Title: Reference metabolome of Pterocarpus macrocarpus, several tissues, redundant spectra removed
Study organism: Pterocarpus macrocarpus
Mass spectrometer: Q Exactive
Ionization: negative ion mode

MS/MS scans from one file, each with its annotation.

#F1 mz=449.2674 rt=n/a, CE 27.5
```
281.2484, 100 C18H33O2-
282.2521, 10
449.2673, 7 C22H42O7P- (precursor)
78.9590, 6 O3P-
```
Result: Ion C22H42O7P-, likely [M-H]- of C22H43O7P; structure open. Class: Glycerophospholipids.
Candidates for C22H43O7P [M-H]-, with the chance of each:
  47% CCCCCCCCC=CCCCCCCCC(=O)OCC(O)COP(=O)(O)OC
  17% CCCCCCCCC=CCCCCCCCC(=O)OC(CO)COP(=O)(O)OC
  4% (2-methoxy-3-phosphonooxypropyl) (Z)-octadec-9-enoate, CCCCCCCCC=CCCCCCCCC(=O)OCC(COP(=O)(O)O)OC
  32% none of these

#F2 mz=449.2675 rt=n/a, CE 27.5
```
281.2486, 100 C18H33O2-
282.2522, 11
449.2656, 6 C22H42O7P- (precursor)
78.9591, 5 O3P-
```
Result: Ion C22H42O7P-, likely [M-H]- of C22H43O7P; structure open.
Candidates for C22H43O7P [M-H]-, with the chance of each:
  47% CCCCCCCCC=CCCCCCCCC(=O)OCC(O)COP(=O)(O)OC
  17% CCCCCCCCC=CCCCCCCCC(=O)OC(CO)COP(=O)(O)OC
  4% (2-methoxy-3-phosphonooxypropyl) (Z)-octadec-9-enoate, CCCCCCCCC=CCCCCCCCC(=O)OCC(COP(=O)(O)O)OC
  32% none of these

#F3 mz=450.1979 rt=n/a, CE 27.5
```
61.9883, 100
59.0138, 29 C2H3O2-
71.0139, 6 C3H3O2-
89.0245, 5 C3H5O3-
```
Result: The ion is best explained as C19H32NO11-.

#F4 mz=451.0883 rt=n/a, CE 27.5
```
202.0271, 100 C11H6O4-•
407.0981, 53
135.0452, 24 C8H7O2-
179.0349, 17 C9H7O4-
158.0372, 15 C10H6O2-•
59.0138, 13 C2H3O2-
203.0319, 10
159.0450, 7 C10H7O2-
408.1009, 7
112.9880, 5 C4HO4-
87.0086, 5 C3H3O3-
219.0292, 5
289.0919, 5
```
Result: Ion C20H19O12-, likely [M-H]- of C20H20O12; structure open. Class: Organooxygen compounds.
Candidates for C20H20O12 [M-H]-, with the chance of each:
  20% O=C(O)CC(=O)OCC1OC(Oc2cc(C(=O)O)c(O)c3ccccc23)C(O)C(O)C1O (in silico)
  80% none of these

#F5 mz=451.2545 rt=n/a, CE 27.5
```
59.0138, 100 C2H3O2-
391.2336, 44
101.0245, 14 C4H5O3-
161.0455, 14 C6H9O5-
71.0138, 14 C3H3O2-
85.0295, 8 C4H5O2-
113.0244, 7 C5H5O3-
392.2369, 5
73.0295, 5 C3H5O2-
```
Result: The ion is C21H39O10-.

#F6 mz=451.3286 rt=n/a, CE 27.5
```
451.3288, 100 C24H43N4O4- (precursor)
83.0502, 26 C5H7O-
225.1608, 13 C12H21N2O2-
81.0346, 9 C5H5O-
433.3180, 6
224.1768, 4 C12H22N3O-
333.2296, 4 C18H29N4O2-
125.0721, 4 C6H9N2O-
207.1503, 3 C12H19N2O-
324.2652, 2
143.0826, 2 C6H11N2O2-
59.0138, 2 C2H3O2-
242.1875, 2 C12H24N3O2-
367.2711, 1
```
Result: The ion is C24H43N4O4-.

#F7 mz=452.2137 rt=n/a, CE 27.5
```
61.9883, 100
59.0138, 14 C2H3O2-
```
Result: Formula only (level 4): ion C19H34NO11-; adduct uncertain.

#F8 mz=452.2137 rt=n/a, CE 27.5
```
61.9883, 100
59.0138, 13 C2H3O2-
```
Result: Level 4: C19H34NO11-.

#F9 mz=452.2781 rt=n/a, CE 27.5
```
255.2329, 100 C16H31O2-
78.9591, 36 O3P-
452.2785, 33 C21H43NO7P- (precursor)
256.2364, 10
196.0379, 10 C5H11NO5P-
140.0120, 6 C2H7NO4P-
152.9960, 4 C3H6O5P-
```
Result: lysophosphatidylethanolamine; LPE 16:0; C21H44NO7P; [M-H]-. Branching and the place of the chain on the backbone are not determined.

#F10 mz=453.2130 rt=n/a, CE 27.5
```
59.0138, 100 C2H3O2-
73.0295, 49 C3H5O2-
101.0244, 47 C4H5O3-
71.0139, 45 C3H3O2-
231.1389, 43 C15H19O2-
453.2130, 19 C23H33O9- (precursor)
83.0139, 16 C4H3O2-
113.0245, 15 C5H5O3-
89.0245, 12 C3H5O3-
161.0453, 9 C6H9O5-
85.0296, 8 C4H5O2-
143.0347, 5 C6H7O4-
232.1421, 4
```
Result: Ion C23H33O9-, likely [M-H]- of C23H34O9; structure open.

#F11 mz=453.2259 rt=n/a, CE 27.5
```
245.0430, 100 C6H14O8P-
225.1859, 63 C14H25O2-
152.9959, 58 C3H6O5P-
78.9590, 44 O3P-
453.2242, 34 C20H38O9P- (precursor)
171.0065, 19 C3H8O6P-
226.1894, 5
```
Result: [M-H]- of LPG 14:1, C20H39O9P (rule-based lipid annotation).

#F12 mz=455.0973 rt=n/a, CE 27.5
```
96.9696, 100 H2O4P- dihydrogen phosphate
78.9590, 81 O3P- metaphosphate
455.0969, 24 C17H20N4O9P- (precursor)
199.0014, 12 C4H8O7P- (*C(O)C(O)C(O)COP(=O)(O)O)
213.0169, 11 C5H10O7P- (*CC(O)C(O)C(O)COP(=O)(O)O)
116.9286, 6
255.0885, 5
212.0829, 5 C12H10N3O-
241.0729, 5
```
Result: [M-H]-, C17H21N4O9P, Cc1cc2nc3c(=O)[nH]c(=O)nc-3n(CC(O)C(O)C(O)COP(=O)(O)O)c2cc1C, flavin mononucleotide [level 2]

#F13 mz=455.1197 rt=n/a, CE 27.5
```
189.0556, 100 C11H9O3-
233.0454, 22 C12H9O5-
293.0666, 20 C14H13O7-
455.1192, 8 C20H23O12- (precursor)
190.0591, 6
161.0608, 6 C10H9O2-
59.0138, 5 C2H3O2-
61.9883, 5
143.0502, 4 C10H7O-
```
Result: Ion C20H23O12-, likely [M-H]- of C20H24O12; structure open.
Candidates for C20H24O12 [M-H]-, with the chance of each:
  7% 15-Demethylplumieride, CC(O)C1=CC2(C=CC3C(C(=O)O)=COC(OC4OC(CO)C(O)C(O)C4O)C32)OC1=O
  3% CC(=O)OCC1=CC2OC(=O)C3=COC(CC(=O)OC4OC(CO)C(O)C(O)C4O)C1C32
  90% none of these

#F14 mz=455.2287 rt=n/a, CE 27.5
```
59.0138, 100 C2H3O2-
71.0138, 4 C3H3O2-
135.0453, 4 C8H7O2-
```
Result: Ion formula probably C23H35O9-.

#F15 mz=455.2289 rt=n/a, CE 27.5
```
59.0138, 100 C2H3O2-
455.2289, 45 C23H35O9- (precursor)
71.0138, 38 C3H3O2-
101.0245, 31 C4H5O3-
73.0295, 25 C3H5O2-
89.0245, 21 C3H5O3-
113.0245, 13 C5H5O3-
413.2184, 9 C21H33O8- loss of C2H2O
85.0295, 8 C4H5O2-
83.0139, 8 C4H3O2-
119.0350, 8 C4H7O4-
135.0452, 8 C8H7O2-
179.0350, 6 C9H7O4-
189.1646, 5 C14H21-
```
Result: Ion C23H35O9-, likely [M-H]- of C23H36O9; structure open.

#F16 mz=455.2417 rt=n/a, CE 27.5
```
227.2017, 100 C14H27O2-
455.2417, 22 C20H40O9P- (precursor)
152.9959, 14 C3H6O5P-
228.2051, 8
78.9591, 7 O3P-
```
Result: Level 3: LPG 14:0 | C20H41O9P | [M-H]-.

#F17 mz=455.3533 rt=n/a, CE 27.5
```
455.3532, 100 C30H47O3- (precursor)
437.3434, 3 C30H45O2- loss of H2O
69.9148, 1
438.3438, 1
69.9106, 1
```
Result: Ion C30H47O3-, likely [M-H]- of C30H48O3; structure open.
Candidates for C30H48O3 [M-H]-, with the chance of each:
  30% Beta-Boswellic acid, CC1CCC2(C)CCC3(C)C(=CCC4C5(C)CCC(O)C(C)(C(=O)O)C5CCC43C)C2C1C
  3% CC1CCCC2(C)CCC3(C)C(=CCC4C5(C)CCC(O)C(C)(C(=O)O)C5CCC43C)C12C
  67% none of these

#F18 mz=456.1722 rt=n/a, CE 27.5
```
341.1089, 100 C12H21O11-
89.0245, 58 C3H5O3-
59.0138, 50 C2H3O2-
71.0138, 40 C3H3O2-
179.0562, 24 C6H11O6-
114.0560, 21 C5H8NO2-
119.0350, 21 C4H7O4-
101.0245, 20 C4H5O3-
113.0244, 15 C5H5O3-
115.0037, 14 C4H3O4-
161.0454, 7 C6H9O5-
342.1122, 6
163.0400, 5 C9H7O3-
85.0296, 5 C4H5O2-
```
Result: The ion is C17H30NO13-.

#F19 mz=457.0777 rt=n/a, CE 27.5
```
163.0401, 100 C9H7O3-
59.0138, 89 C2H3O2-
119.0503, 84 C8H7O-
325.0678, 61
93.0346, 30 C6H5O-
145.0295, 30 C9H5O2-
87.0088, 27 C3H3O3-
253.0873, 22 C16H13O3-
149.0091, 21 C4H5O6-
103.0038, 14 C3H3O4-
159.0452, 10 C10H7O2-
134.0375, 9
112.9882, 8 C4HO4-
281.0824, 8 C17H13O4-
```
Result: Ion C22H17O11-, likely [M-H]- of C22H18O11; structure open.
Candidates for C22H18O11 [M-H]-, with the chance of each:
  44% O=C(C=Cc1ccc(O)cc1)OC(C(=O)O)C(OC(=O)C=Cc1ccc(O)c(O)c1)C(=O)O
  9% O=C(O)C(O)(C(=O)C=Cc1ccc(O)cc1)C(O)(C(=O)O)C(=O)C=Cc1ccc(O)c(O)c1
  9% O=C(C=Cc1ccc(O)c(O)c1)OC(=O)C(O)(C(=O)C=Cc1ccc(O)cc1)C(O)C(=O)O
  7% O=C(C=Cc1ccc(O)c(O)c1)OC(C(=O)O)C(O)(C(=O)O)C(=O)C=Cc1ccccc1O
  31% none of these

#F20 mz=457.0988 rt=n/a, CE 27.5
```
163.0401, 100 C9H7O3-
119.0503, 81 C8H7O-
325.0927, 21
59.0138, 18 C2H3O2-
87.0088, 14 C3H3O3-
103.0038, 9 C3H3O4-
457.0980, 8 C19H21O13- (precursor)
112.9882, 6 C4HO4-
164.0436, 4
130.9989, 4 C4H3O5-
```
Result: Ion C19H21O13-, likely [M-H]- of C19H22O13; structure open.

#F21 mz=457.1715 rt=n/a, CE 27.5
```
59.0138, 100 C2H3O2-
101.0244, 8 C4H5O3-
71.0138, 8 C3H3O2-
73.0294, 7 C3H5O2-
113.0245, 5 C5H5O3-
```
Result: The ion is C21H29O11-.

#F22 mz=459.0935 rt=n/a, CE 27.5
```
327.0873, 100 C18H15O6-
119.0503, 32 C8H7O-
145.0296, 21 C9H5O2-
163.0401, 19 C9H7O3-
283.0975, 14 C17H15O4-
328.0908, 13
87.0088, 9 C3H3O3-
237.0921, 8 C16H13O2-
59.0139, 8 C2H3O2-
93.0346, 6 C6H5O-
149.0092, 5 C4H5O6-
117.0347, 5 C8H5O-
161.0247, 4 C9H5O3-
```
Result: Ion C22H19O11-, likely [M-H]- of C22H20O11; structure open.
Candidates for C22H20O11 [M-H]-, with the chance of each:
  18% O=C(O)C(O)C(OC(=O)C1C(c2ccc(O)cc2)C(C(=O)O)C1c1ccc(O)cc1)C(=O)O (in silico)
  82% none of these

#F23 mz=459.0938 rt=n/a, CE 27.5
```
327.0873, 100 C18H15O6-
161.0244, 43 C9H5O3-
119.0502, 27 C8H7O-
87.0087, 17 C3H3O3-
283.0975, 16 C17H15O4-
149.0092, 16 C4H5O6-
163.0401, 14 C9H7O3-
133.0296, 13 C8H5O2-
328.0910, 12
59.0138, 11 C2H3O2-
237.0925, 8 C16H13O2-
145.0296, 7 C9H5O2-
135.0453, 5 C8H7O2-
93.0347, 5 C6H5O-
```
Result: Ion C22H19O11-, likely [M-H]- of C22H20O11; structure open.
Candidates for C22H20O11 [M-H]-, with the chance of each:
  18% O=C(O)C(O)C(OC(=O)C1C(c2ccc(O)cc2)C(C(=O)O)C1c1ccc(O)cc1)C(=O)O (in silico)
  82% none of these

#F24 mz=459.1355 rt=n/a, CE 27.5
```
117.0194, 100 C4H5O4-
73.0294, 54 C3H5O2-
59.0138, 33 C2H3O2-
89.0245, 25 C3H5O3-
341.1084, 23
71.0138, 21 C3H3O2-
327.0867, 16
133.0660, 14 C9H9O-
101.0245, 12 C4H5O3-
179.0564, 10 C6H11O6-
116.9286, 10
113.0246, 9 C5H5O3-
119.0353, 9 C4H7O4-
119.0504, 7 C8H7O-
```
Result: The ion is C16H27O15-.

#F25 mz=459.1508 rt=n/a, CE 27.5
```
133.0660, 100 C9H9O-
59.0138, 64 C2H3O2-
459.1512, 52 C20H27O12- (precursor)
89.0245, 49 C3H5O3-
217.0868, 41 C13H13O3-
71.0138, 37 C3H3O2-
327.0870, 32
101.0245, 31 C4H5O3-
119.0352, 19 C4H7O4-
113.0245, 18 C5H5O3-
119.0501, 18 C8H7O-
187.0765, 18 C12H11O2-
179.0561, 16 C6H11O6-
93.0346, 14 C6H5O-
```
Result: Ion C20H27O12-, likely [M-H]- of C20H28O12; structure open.

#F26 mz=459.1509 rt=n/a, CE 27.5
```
175.0400, 100 C10H7O3-
160.0166, 89
459.1507, 72 C20H27O12- (precursor)
193.0505, 42 C10H9O4-
134.0374, 30 C8H6O2-•
327.0870, 26
132.0217, 19
59.0138, 15 C2H3O2-
71.0138, 9 C3H3O2-
89.0244, 7 C3H5O3-
93.0345, 7 C6H5O-
101.0245, 7 C4H5O3-
235.0598, 7
176.0432, 7
```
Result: Ion C20H27O12-, likely [M-H]- of C20H28O12; structure open.
Candidates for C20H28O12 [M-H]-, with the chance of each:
  19% COc1cc(C=CC(=O)OCC2OC(OCC(O)C(O)CO)C(O)C(O)C2O)ccc1O (in silico)
  81% none of these

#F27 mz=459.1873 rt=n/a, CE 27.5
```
59.0138, 100 C2H3O2-
149.0092, 9 C4H5O6-
327.0868, 8
71.0138, 6 C3H3O2-
139.0768, 5 C8H11O2-
160.0403, 5
87.0088, 4 C3H3O3-
```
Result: The ion is C21H31O11-.

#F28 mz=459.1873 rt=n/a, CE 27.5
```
59.0138, 100 C2H3O2-
149.0093, 5 C4H5O6-
71.0138, 5 C3H3O2-
```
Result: The ion is C21H31O11-.

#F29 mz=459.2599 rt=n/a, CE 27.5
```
59.0138, 100 C2H3O2-
71.0139, 6 C3H3O2-
101.0245, 5 C4H5O3-
```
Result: Ion C23H39O9-, likely [M-H]- of C23H40O9; structure open.

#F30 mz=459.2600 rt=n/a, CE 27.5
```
59.0138, 100 C2H3O2-
71.0138, 8 C3H3O2-
113.0245, 7 C5H5O3-
399.2386, 6
85.0295, 4 C4H5O2-
```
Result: The ion is C23H39O9-.

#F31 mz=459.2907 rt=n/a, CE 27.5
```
163.1129, 100 C11H15O-
459.2904, 73 C31H39O3- (precursor)
107.0503, 30 C7H7O-
283.1703, 25 C19H23O2-
295.1702, 14 C20H23O2-
164.1162, 6
```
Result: Ion C31H39O3-, likely [M-H]- of C31H40O3; structure open.
Candidates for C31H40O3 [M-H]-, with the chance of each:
  48% Cc1cc(Cc2cc(C)cc(C(C)(C)C)c2O)c(O)c(Cc2cc(C)cc(C(C)(C)C)c2O)c1
  5% CCCCc1cc(C)cc(Cc2cc(C)cc(Cc3cc(C)cc(CCCC)c3O)c2O)c1O
  47% none of these

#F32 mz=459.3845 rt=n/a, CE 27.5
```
459.3843, 100 C30H51O3- (precursor)
163.1129, 10 C11H15O-
107.0503, 3 C7H7O-
283.1701, 3
295.1706, 1
164.1160, 1
```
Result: The ion is C30H51O3-.

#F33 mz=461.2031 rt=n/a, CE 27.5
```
59.0138, 100 C2H3O2-
89.0245, 22 C3H5O3-
149.0455, 22 C5H9O5-
71.0138, 19 C3H3O2-
99.0088, 16 C4H3O3-
197.1184, 14 C11H17O3-
113.0246, 11 C5H5O3-
101.0245, 8 C4H5O3-
73.0296, 8 C3H5O2-
87.0088, 8 C3H3O3-
85.0295, 7 C4H5O2-
153.1284, 7 C10H17O-
167.1079, 6 C10H15O2-
191.0558, 6 C7H11O6-
```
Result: Ion C21H33O11-, likely [M-H]- of C21H34O11; structure open.
